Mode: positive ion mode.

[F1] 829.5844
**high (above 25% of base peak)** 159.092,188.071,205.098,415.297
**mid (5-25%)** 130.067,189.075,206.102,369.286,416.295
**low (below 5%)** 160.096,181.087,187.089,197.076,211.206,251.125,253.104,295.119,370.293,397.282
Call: Tentative: Trp-C14:0 (C25H38N2O3, [2M+H]+), CCCCCCCCCCCCCC(=O)NC(Cc1c[nH]c2ccccc12)C(=O)O, or a close isomer. Chain isomers are possible. RT 479 s.
Assigned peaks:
- 159.092 C10H11N2+
- 188.071 C11H10NO2+
- 205.098 C11H13N2O2+
- 397.282 C20H37N4O4+
- 415.297 C25H39N2O3+

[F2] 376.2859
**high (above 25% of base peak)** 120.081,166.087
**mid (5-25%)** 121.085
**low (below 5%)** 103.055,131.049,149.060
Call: Putatively N-Tetradecanoylphenylalanine (C23H37NO3, [M+H]+): CCCCCCCCCCCCCC(=O)NC(Cc1ccccc1)C(=O)O The spectrum does not place double bonds or branches. RT 490 s.
Assigned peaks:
- 103.055 C8H7+
- 120.081 C8H10N+
- 131.049 C9H7O+
- 149.060 C9H9O2+
- 166.087 C9H12NO2+

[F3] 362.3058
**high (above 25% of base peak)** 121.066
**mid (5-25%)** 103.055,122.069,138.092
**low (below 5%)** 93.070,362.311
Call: Ion formula C23H40NO2+; adduct and structure open. (p = 1.00). RT 498 s.
Assigned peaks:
- 103.055 C8H7+
- 121.066 C8H9O+
- 138.092 C8H12NO+
- 362.311 C23H40NO2+ precursor

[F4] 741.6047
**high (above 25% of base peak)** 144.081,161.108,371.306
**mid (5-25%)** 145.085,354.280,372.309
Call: Ion formula C48H77N4O2+; adduct and structure open. (p = 1.00). RT 513 s.
Assigned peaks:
- 144.081 C10H10N+
- 161.108 C10H13N2+
- 354.280 C24H36NO+

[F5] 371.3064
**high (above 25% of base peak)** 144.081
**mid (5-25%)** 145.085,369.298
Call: Ion C24H39N2O+, likely [M+H]+ of C24H38N2O; structure open. (p = 0.94). RT 516 s.
Ranked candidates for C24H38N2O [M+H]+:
- tryptamine-C14:0, CCCCCCCCCCCCCC(=O)NCCc1c[nH]c2ccccc12: 0.30
- other: 0.70
Assigned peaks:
- 144.081 C10H10N+

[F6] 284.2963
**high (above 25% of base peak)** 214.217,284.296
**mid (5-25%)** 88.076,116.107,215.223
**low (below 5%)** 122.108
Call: Ion C18H38NO+, likely [M+H]+ of C18H37NO; structure open. Class: Fatty Acyls. (p = 0.99). RT 518 s.
Ranked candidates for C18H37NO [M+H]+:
- amylamine-C13:0, CCCCCCCCCCCCC(=O)NCCCCC: 0.14
- CCCCCCCCCCCCC(=O)NCC(C)CC (in silico): 0.10
- other: 0.76
Assigned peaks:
- 88.076 C4H10NO+
- 116.107 C6H14NO+
- 214.217 C13H28NO+ (C5H10 lost)
- 284.296 C18H38NO+ precursor

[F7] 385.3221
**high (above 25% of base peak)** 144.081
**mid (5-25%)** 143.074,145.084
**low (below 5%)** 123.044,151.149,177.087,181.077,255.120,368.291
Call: Ion C25H41N2O+, likely [M+H]+ of C25H40N2O; structure open. Class: Indoles and derivatives. (p = 0.95). RT 530 s.
Ranked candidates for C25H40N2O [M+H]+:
- tryptamine-C15:0, CCCCCCCCCCCCCCC(=O)NCCc1c[nH]c2ccccc12: 0.30
- other: 0.70
Assigned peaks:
- 144.081 C10H10N+

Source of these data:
Mass spectrometer: maXis
Sample: material: synthetic N-acyl amide mixture from C14:0 fatty acid; method: LC-MS/MS positive mode, maXis Q-ToF; run type: standard
Data set: Synthetic mixtures of acyl amides
Tags: acyl amides, lipid
Accession: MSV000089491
